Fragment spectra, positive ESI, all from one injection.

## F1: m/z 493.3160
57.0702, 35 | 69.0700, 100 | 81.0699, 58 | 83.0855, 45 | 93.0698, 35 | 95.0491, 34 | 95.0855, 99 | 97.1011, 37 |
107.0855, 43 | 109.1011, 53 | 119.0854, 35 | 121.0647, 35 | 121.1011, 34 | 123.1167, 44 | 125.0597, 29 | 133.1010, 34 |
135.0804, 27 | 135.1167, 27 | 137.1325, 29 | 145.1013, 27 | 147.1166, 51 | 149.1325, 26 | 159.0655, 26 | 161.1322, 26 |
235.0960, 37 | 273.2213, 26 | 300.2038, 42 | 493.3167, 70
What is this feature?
Composition C28H45O7+; not identified further. RT 407 s.
Annotated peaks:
57.0702 C4H9+
69.0700 C5H9+
81.0699 C6H9+
83.0855 C6H11+
93.0698 C7H9+
95.0491 C6H7O+
95.0855 C7H11+
97.1011 C7H13+
107.0855 C8H11+
109.1011 C8H13+
119.0854 C9H11+
121.0647 C8H9O+
123.1167 C9H15+
125.0597 C7H9O2+
133.1010 C10H13+
135.0804 C9H11O+
135.1167 C10H15+
137.1325 C10H17+
145.1013 C11H13+
147.1166 C11H15+
149.1325 C11H17+
159.0655 C7H11O4+
161.1322 C12H17+
235.0960 C13H15O4+
273.2213 C19H29O+
493.3167 precursor

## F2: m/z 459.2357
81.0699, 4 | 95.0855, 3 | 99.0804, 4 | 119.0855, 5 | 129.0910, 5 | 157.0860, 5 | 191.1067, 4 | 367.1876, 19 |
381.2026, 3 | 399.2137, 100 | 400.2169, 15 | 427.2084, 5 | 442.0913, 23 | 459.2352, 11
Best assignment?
C24H36NaO7+; most likely C24H36O7 as [M+Na]+. No structure assigned. RT 368 s.
Annotated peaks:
81.0699 C6H9+
99.0804 C6H11O+
119.0855 C9H11+
129.0910 C7H13O2+
157.0860 C8H13O3+
367.1876 C21H28NaO4+ (C3H8O3 lost)
399.2137 C22H32NaO5+ (C2H4O2 lost)
427.2084 C23H32NaO6+ (CH4O lost)
459.2352 precursor

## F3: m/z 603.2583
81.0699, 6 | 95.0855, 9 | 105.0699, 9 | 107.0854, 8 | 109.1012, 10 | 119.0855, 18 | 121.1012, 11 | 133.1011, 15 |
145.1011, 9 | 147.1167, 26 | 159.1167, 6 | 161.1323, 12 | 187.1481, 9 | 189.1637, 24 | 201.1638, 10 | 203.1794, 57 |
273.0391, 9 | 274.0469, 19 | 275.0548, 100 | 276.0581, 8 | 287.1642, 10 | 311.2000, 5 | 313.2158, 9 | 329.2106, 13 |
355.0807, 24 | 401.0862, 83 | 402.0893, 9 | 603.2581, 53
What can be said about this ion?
Level 4: C35H38O9 | [M+H]+. RT 462 s.
Annotated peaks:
81.0699 C6H9+
95.0855 C7H11+
105.0699 C8H9+
107.0854 C8H11+
109.1012 C8H13+
119.0855 C9H11+
133.1011 C10H13+
145.1011 C11H13+
147.1167 C11H15+
159.1167 C12H15+
161.1323 C12H17+
187.1481 C14H19+
189.1637 C14H21+
201.1638 C15H21+
203.1794 C15H23+
273.0391 C14H9O6+
274.0469 C14H10O6+•
275.0548 C14H11O6+
287.1642 C18H23O3+
311.2000 C21H27O2+
313.2158 C21H29O2+
329.2106 C21H29O3+
355.0807 C19H15O7+
401.0862 C20H17O9+
603.2581 precursor

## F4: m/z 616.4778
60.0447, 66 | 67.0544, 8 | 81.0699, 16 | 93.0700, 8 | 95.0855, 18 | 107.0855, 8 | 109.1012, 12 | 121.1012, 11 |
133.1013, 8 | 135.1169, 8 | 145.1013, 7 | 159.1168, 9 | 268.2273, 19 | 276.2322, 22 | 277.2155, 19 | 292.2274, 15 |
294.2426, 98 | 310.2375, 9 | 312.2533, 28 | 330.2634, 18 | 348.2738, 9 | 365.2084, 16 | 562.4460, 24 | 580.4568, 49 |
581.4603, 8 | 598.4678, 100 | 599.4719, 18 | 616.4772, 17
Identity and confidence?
Best ion formula, uncertain: C34H66NO8+. RT 392 s.
Annotated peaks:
60.0447 C2H6NO+
67.0544 C5H7+
81.0699 C6H9+
93.0700 C7H9+
95.0855 C7H11+
107.0855 C8H11+
109.1012 C8H13+
133.1013 C10H13+
135.1169 C10H15+
145.1013 C11H13+
159.1168 C12H15+
268.2273 C16H30NO2+
276.2322 C18H30NO+
277.2155 C18H29O2+
292.2274 C18H30NO2+
294.2426 C18H32NO2+
310.2375 C18H32NO3+
312.2533 C18H34NO3+
330.2634 C18H36NO4+
348.2738 C18H38NO5+
562.4460 C34H60NO5+ (3 H2O lost)
580.4568 C34H62NO6+ (2 H2O lost)
598.4678 C34H64NO7+ (H2O lost)
616.4772 precursor

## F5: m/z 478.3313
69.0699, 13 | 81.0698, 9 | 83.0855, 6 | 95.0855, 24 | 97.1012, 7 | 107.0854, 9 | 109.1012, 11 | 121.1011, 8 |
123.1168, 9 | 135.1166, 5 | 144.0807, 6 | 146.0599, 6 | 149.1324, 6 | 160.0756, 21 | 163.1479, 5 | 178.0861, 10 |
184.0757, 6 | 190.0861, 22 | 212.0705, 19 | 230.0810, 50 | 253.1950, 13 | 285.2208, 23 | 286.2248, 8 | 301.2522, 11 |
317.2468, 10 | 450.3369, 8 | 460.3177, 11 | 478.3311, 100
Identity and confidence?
Precursor ion composition C31H44NO3+; no structure assigned. RT 517 s.
Annotated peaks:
69.0699 C5H9+
81.0698 C6H9+
83.0855 C6H11+
95.0855 C7H11+
97.1012 C7H13+
107.0854 C8H11+
109.1012 C8H13+
123.1168 C9H15+
135.1166 C10H15+
144.0807 C10H10N+
146.0599 C9H8NO+
149.1324 C11H17+
160.0756 C10H10NO+
163.1479 C12H19+
178.0861 C10H12NO2+
184.0757 C12H10NO+
190.0861 C11H12NO2+
212.0705 C13H10NO2+
230.0810 C13H12NO3+
253.1950 C19H25+
285.2208 C20H29O+
301.2522 C21H33O+
317.2468 C21H33O2+
450.3369 C30H44NO2+ (CO lost)
478.3311 precursor

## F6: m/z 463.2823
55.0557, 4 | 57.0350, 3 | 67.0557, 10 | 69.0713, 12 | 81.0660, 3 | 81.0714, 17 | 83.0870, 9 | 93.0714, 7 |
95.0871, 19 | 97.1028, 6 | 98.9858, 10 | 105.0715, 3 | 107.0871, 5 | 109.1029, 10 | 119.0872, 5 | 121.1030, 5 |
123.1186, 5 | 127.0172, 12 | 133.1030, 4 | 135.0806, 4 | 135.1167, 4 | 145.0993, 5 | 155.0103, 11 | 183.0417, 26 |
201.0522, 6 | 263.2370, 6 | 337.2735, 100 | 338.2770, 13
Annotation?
Composition C28H40NaO4+; not identified further. This ion alone may not settle the call. RT 407 s.
Annotated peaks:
183.0417 C10H8NaO2+
201.0522 C10H10NaO3+
263.2370 C18H31O+
337.2735 C21H37O3+

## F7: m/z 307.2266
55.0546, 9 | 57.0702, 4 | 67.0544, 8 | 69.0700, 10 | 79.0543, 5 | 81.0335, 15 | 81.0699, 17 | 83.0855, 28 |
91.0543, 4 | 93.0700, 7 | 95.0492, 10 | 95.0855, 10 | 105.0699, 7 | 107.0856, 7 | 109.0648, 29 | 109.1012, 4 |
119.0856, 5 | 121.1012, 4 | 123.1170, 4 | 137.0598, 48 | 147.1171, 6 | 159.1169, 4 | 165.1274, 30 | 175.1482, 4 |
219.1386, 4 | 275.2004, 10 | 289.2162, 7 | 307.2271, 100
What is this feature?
Level 3: related to FA 18:4, with +CH2O (+30.0106 Da). Formula C19H30O3, [M+H]+. Treat the relationship as a lead only. RT 391 s.
Annotated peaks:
55.0546 C4H7+
57.0702 C4H9+
67.0544 C5H7+
69.0700 C5H9+
79.0543 C6H7+
81.0335 C5H5O+
81.0699 C6H9+
83.0855 C6H11+
91.0543 C7H7+
93.0700 C7H9+
95.0492 C6H7O+
95.0855 C7H11+
105.0699 C8H9+
107.0856 C8H11+
109.0648 C7H9O+
109.1012 C8H13+
119.0856 C9H11+
123.1170 C9H15+
147.1171 C11H15+
165.1274 C11H17O+
175.1482 C13H19+
219.1386 C14H19O2+ (C5H12O lost)
289.2162 C19H29O2+ (H2O lost)
307.2271 precursor

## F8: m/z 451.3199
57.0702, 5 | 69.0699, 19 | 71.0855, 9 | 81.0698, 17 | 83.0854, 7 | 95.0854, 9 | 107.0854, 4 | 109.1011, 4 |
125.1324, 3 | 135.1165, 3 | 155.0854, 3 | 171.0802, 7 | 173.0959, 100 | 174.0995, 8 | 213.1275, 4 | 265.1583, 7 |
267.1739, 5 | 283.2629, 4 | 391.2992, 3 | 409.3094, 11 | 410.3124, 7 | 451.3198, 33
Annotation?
Composition C30H43O3+; not identified further. Class: Steroids and steroid derivatives. RT 511 s.
Annotated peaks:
57.0702 C4H9+
69.0699 C5H9+
71.0855 C5H11+
81.0698 C6H9+
83.0854 C6H11+
95.0854 C7H11+
107.0854 C8H11+
109.1011 C8H13+
171.0802 C12H11O+
173.0959 C12H13O+
213.1275 C15H17O+
265.1583 C19H21O+
267.1739 C19H23O+
409.3094 C28H41O2+ (C2H2O lost)
451.3198 precursor

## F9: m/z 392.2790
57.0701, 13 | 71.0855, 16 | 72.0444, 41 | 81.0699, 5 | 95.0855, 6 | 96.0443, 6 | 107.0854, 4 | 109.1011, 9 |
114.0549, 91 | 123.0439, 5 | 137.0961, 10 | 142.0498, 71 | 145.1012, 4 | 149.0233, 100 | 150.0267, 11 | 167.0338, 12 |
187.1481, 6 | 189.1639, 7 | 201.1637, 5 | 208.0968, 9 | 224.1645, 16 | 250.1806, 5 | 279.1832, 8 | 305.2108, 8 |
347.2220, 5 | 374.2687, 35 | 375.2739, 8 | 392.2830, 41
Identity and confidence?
Best ion formula, uncertain: C23H38NO4+. RT 368 s.
Annotated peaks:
57.0701 C4H9+
71.0855 C5H11+
72.0444 C3H6NO+
81.0699 C6H9+
95.0855 C7H11+
96.0443 C5H6NO+
107.0854 C8H11+
109.1011 C8H13+
114.0549 C5H8NO2+
123.0439 C7H7O2+
137.0961 C9H13O+
142.0498 C6H8NO3+
145.1012 C11H13+
149.0233 C8H5O3+
167.0338 C8H7O4+
187.1481 C14H19+
189.1639 C14H21+
201.1637 C15H21+
208.0968 C11H14NO3+
224.1645 C13H22NO2+
250.1806 C15H24NO2+
305.2108 C19H29O3+ (C4H9NO lost)
347.2220 C21H31O4+ (C2H7N lost)
374.2687 C23H36NO3+ (H2O lost)
392.2830 precursor

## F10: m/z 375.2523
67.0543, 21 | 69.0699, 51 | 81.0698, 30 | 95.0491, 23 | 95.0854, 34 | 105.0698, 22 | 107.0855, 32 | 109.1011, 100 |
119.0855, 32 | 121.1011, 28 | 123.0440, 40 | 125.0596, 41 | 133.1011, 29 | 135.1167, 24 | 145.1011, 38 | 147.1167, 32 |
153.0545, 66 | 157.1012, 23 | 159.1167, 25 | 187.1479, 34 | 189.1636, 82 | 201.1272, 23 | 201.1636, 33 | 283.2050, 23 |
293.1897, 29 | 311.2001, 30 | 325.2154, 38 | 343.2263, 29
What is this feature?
Composition C23H35O4+; not identified further. Class: Prenol lipids. RT 400 s.
Annotated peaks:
67.0543 C5H7+
69.0699 C5H9+
81.0698 C6H9+
95.0491 C6H7O+
95.0854 C7H11+
105.0698 C8H9+
107.0855 C8H11+
109.1011 C8H13+
119.0855 C9H11+
123.0440 C7H7O2+
125.0596 C7H9O2+
133.1011 C10H13+
135.1167 C10H15+
145.1011 C11H13+
147.1167 C11H15+
153.0545 C8H9O3+
157.1012 C12H13+
159.1167 C12H15+
187.1479 C14H19+
189.1636 C14H21+
201.1272 C14H17O+
201.1636 C15H21+
283.2050 C20H27O+ (C3H8O3 lost)
293.1897 C21H25O+ (C2H10O3 lost)
311.2001 C21H27O2+ (C2H8O2 lost)
325.2154 C22H29O2+ (CH6O2 lost)
343.2263 C22H31O3+ (CH4O lost)

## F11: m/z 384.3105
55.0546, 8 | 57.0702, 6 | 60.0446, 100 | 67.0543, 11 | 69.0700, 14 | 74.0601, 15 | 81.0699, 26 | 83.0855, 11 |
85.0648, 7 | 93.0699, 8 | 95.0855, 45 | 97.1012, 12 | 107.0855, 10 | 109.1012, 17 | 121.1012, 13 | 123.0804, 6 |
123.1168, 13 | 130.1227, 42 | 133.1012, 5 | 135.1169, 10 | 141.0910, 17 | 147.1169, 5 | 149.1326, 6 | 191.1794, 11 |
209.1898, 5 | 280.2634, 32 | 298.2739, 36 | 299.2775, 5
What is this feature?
Composition C22H42NO4+; not identified further. RT 409 s.
Annotated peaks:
55.0546 C4H7+
57.0702 C4H9+
67.0543 C5H7+
69.0700 C5H9+
81.0699 C6H9+
83.0855 C6H11+
85.0648 C5H9O+
93.0699 C7H9+
95.0855 C7H11+
97.1012 C7H13+
107.0855 C8H11+
109.1012 C8H13+
123.0804 C8H11O+
123.1168 C9H15+
133.1012 C10H13+
135.1169 C10H15+
141.0910 C8H13O2+
147.1169 C11H15+
149.1326 C11H17+
191.1794 C14H23+
209.1898 C14H25O+
280.2634 C18H34NO+
298.2739 C18H36NO2+ (C4H6O2 lost)

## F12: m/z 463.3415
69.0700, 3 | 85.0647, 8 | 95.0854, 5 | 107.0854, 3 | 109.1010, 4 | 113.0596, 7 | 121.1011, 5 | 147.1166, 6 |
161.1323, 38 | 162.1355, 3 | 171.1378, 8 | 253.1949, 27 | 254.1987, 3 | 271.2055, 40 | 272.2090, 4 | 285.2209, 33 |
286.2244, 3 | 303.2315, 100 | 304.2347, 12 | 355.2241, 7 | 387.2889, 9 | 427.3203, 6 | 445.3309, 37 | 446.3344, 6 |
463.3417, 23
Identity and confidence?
Composition C28H47O5+; not identified further. RT 488 s.
Annotated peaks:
85.0647 C5H9O+
95.0854 C7H11+
113.0596 C6H9O2+
147.1166 C11H15+
161.1323 C12H17+
171.1378 C10H19O2+
253.1949 C19H25+
271.2055 C19H27O+
285.2209 C20H29O+
303.2315 C20H31O2+
387.2889 C25H39O3+ (C3H8O2 lost)
427.3203 C28H43O3+ (2 H2O lost)
445.3309 C28H45O4+ (H2O lost)
463.3417 precursor

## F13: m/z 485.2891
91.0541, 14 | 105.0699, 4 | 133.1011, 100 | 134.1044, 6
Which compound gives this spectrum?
[M+H]+ of C29H40O6; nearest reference c1cc(CCC)ccc1C1OC(CCC)C2OC(c3ccc(CCC)cc3)OC(C(O)CO)C2O1, or a close isomer. RT 469 s.
Annotated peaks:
91.0541 C7H7+
105.0699 C8H9+
133.1011 C10H13+

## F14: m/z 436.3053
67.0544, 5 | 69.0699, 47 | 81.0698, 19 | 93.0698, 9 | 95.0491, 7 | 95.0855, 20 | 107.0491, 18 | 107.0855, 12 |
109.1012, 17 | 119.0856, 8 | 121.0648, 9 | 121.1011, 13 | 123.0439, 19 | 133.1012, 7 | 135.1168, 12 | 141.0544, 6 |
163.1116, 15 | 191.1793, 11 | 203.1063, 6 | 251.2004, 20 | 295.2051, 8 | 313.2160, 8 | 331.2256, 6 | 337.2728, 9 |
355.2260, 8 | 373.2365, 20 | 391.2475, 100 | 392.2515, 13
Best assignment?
Best ion formula, uncertain: C25H42NO5+. RT 395 s.
Annotated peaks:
67.0544 C5H7+
69.0699 C5H9+
81.0698 C6H9+
93.0698 C7H9+
95.0491 C6H7O+
95.0855 C7H11+
107.0491 C7H7O+
107.0855 C8H11+
109.1012 C8H13+
119.0856 C9H11+
121.0648 C8H9O+
123.0439 C7H7O2+
133.1012 C10H13+
135.1168 C10H15+
141.0544 C7H9O3+
163.1116 C11H15O+
191.1793 C14H23+
203.1063 C13H15O2+
251.2004 C16H27O2+
331.2256 C21H31O3+
337.2728 C21H37O3+ (C4H5NO2 lost)
355.2260 C23H31O3+ (C2H11NO2 lost)
373.2365 C23H33O4+ (C2H9NO lost)
391.2475 C23H35O5+ (C2H7N lost)

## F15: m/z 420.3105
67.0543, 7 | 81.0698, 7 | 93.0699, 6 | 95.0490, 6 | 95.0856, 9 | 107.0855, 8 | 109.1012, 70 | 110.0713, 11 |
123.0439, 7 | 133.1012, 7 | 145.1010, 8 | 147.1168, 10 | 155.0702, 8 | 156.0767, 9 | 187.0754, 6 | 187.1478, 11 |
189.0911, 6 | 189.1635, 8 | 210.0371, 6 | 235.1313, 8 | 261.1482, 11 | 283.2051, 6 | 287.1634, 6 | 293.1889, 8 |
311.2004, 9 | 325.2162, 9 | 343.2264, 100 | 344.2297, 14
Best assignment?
C25H42NO4+; most likely C25H38O4 as [M+NH4]+. No structure assigned. RT 385 s.
Annotated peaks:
67.0543 C5H7+
81.0698 C6H9+
93.0699 C7H9+
95.0490 C6H7O+
95.0856 C7H11+
107.0855 C8H11+
109.1012 C8H13+
123.0439 C7H7O2+
133.1012 C10H13+
145.1010 C11H13+
147.1168 C11H15+
155.0702 C8H11O3+
187.0754 C12H11O2+
187.1478 C14H19+
189.0911 C12H13O2+
189.1635 C14H21+
261.1482 C16H21O3+
325.2162 C22H29O2+ (C3H13NO2 lost)
343.2264 C22H31O3+ (C3H11NO lost)

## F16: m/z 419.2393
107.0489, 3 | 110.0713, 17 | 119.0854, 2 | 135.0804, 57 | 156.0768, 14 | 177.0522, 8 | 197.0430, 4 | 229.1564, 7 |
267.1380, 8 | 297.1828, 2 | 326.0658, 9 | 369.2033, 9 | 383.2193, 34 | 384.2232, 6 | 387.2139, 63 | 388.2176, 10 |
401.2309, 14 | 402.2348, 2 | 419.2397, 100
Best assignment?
C22H36NaO6+; most likely C22H36O6 as [M+Na]+. No structure assigned. RT 364 s.
Annotated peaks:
107.0489 C7H7O+
135.0804 C9H11O+
177.0522 C8H10NaO3+
229.1564 C14H22NaO+
387.2139 C21H32NaO5+ (CH4O lost)
401.2309 C22H34NaO5+ (H2O lost)
419.2397 precursor

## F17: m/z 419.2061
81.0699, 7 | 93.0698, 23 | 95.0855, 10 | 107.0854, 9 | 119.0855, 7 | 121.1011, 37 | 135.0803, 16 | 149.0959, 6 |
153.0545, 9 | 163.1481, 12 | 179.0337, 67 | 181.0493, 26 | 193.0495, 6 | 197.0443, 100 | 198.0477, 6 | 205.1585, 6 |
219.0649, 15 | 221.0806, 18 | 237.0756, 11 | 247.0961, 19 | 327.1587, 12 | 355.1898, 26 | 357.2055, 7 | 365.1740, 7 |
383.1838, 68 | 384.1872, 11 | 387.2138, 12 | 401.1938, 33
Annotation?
C23H31O7+; most likely C23H30O7 as [M+H]+. No structure assigned. RT 367 s.
Annotated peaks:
81.0699 C6H9+
93.0698 C7H9+
95.0855 C7H11+
107.0854 C8H11+
119.0855 C9H11+
135.0803 C9H11O+
149.0959 C10H13O+
153.0545 C8H9O3+
163.1481 C12H19+
179.0337 C9H7O4+
181.0493 C9H9O4+
193.0495 C10H9O4+
197.0443 C9H9O5+
205.1585 C14H21O+
219.0649 C12H11O4+
221.0806 C12H13O4+
237.0756 C12H13O5+
247.0961 C14H15O4+
327.1587 C20H23O4+ (C3H8O3 lost)
355.1898 C22H27O4+ (CH2O2 + H2O lost)
357.2055 C22H29O4+ (CH2O3 lost)
365.1740 C23H25O4+ (3 H2O lost)
383.1838 C23H27O5+ (2 H2O lost)

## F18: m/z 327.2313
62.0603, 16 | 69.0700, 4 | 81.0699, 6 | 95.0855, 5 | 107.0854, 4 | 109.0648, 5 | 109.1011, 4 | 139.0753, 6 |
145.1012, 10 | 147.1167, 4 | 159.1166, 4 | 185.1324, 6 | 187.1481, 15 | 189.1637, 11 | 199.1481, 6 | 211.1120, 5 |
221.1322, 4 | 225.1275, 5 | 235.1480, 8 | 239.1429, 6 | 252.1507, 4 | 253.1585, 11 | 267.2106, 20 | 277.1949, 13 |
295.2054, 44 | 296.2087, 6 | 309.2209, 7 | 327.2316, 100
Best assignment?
Composition C22H31O2+; not identified further. RT 442 s.
Annotated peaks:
69.0700 C5H9+
81.0699 C6H9+
95.0855 C7H11+
107.0854 C8H11+
109.0648 C7H9O+
109.1011 C8H13+
139.0753 C8H11O2+
145.1012 C11H13+
147.1167 C11H15+
159.1166 C12H15+
185.1324 C14H17+
187.1481 C14H19+
189.1637 C14H21+
199.1481 C15H19+
211.1120 C15H15O+
225.1275 C16H17O+
239.1429 C17H19O+ (C5H12O lost)
252.1507 C18H20O+•
253.1585 C18H21O+ (C4H10O lost)
267.2106 C20H27+ (C2H4O2 lost)
277.1949 C21H25+ (CH6O2 lost)
295.2054 C21H27O+ (CH4O lost)
309.2209 C22H29O+ (H2O lost)
327.2316 precursor

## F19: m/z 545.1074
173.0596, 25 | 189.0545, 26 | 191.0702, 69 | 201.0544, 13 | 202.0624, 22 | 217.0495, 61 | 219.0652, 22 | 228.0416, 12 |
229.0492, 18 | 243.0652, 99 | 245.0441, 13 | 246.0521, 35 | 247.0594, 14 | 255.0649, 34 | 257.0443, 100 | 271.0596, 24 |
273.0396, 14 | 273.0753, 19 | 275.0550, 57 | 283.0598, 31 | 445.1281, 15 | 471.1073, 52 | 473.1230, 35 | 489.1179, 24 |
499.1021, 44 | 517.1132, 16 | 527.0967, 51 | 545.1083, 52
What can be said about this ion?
Composition C29H21O11+; not identified further. RT 372 s.
Annotated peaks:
173.0596 C11H9O2+
189.0545 C11H9O3+
191.0702 C11H11O3+
201.0544 C12H9O3+
202.0624 C12H10O3+•
217.0495 C12H9O4+
219.0652 C12H11O4+
228.0416 C13H8O4+•
229.0492 C13H9O4+
243.0652 C14H11O4+
245.0441 C13H9O5+
246.0521 C13H10O5+•
247.0594 C13H11O5+
255.0649 C15H11O4+
257.0443 C14H9O5+
271.0596 C15H11O5+
273.0396 C14H9O6+
273.0753 C15H13O5+
275.0550 C14H11O6+
283.0598 C16H11O5+
445.1281 C26H21O7+ (C3O4 lost)
471.1073 C27H19O8+ (C2H2O3 lost)
473.1230 C27H21O8+ (C2O3 lost)
489.1179 C27H21O9+ (C2O2 lost)
499.1021 C28H19O9+ (CH2O2 lost)
517.1132 C28H21O10+ (CO lost)
527.0967 C29H19O10+ (H2O lost)
545.1083 precursor

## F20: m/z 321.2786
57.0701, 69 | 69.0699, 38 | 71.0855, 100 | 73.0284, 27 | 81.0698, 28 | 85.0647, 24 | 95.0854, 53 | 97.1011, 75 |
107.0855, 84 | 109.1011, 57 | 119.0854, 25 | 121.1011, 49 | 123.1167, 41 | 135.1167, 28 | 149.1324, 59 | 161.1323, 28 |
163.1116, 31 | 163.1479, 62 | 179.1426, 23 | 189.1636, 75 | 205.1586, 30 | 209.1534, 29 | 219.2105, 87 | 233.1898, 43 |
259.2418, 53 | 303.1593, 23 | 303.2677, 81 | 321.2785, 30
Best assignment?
Composition C21H37O2+; not identified further. RT 479 s.
Annotated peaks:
57.0701 C4H9+
69.0699 C5H9+
71.0855 C5H11+
73.0284 C3H5O2+
81.0698 C6H9+
85.0647 C5H9O+
95.0854 C7H11+
97.1011 C7H13+
107.0855 C8H11+
109.1011 C8H13+
119.0854 C9H11+
123.1167 C9H15+
135.1167 C10H15+
149.1324 C11H17+
161.1323 C12H17+
163.1116 C11H15O+
163.1479 C12H19+
179.1426 C12H19O+
189.1636 C14H21+
205.1586 C14H21O+
209.1534 C13H21O2+
219.2105 C16H27+
233.1898 C16H25O+ (C5H12O lost)
259.2418 C19H31+ (C2H6O2 lost)
303.2677 C21H35O+ (H2O lost)
321.2785 precursor

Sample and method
Organism: Alternaria
Instrument: Q Exactive
Material: fungal culture extract
Extract: ethyl acetate
Method: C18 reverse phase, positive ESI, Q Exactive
Time: 3 weeks
Data set: Chemical and Genetic Fungal Diversity
Keywords: LCMS, ALTERNARIA
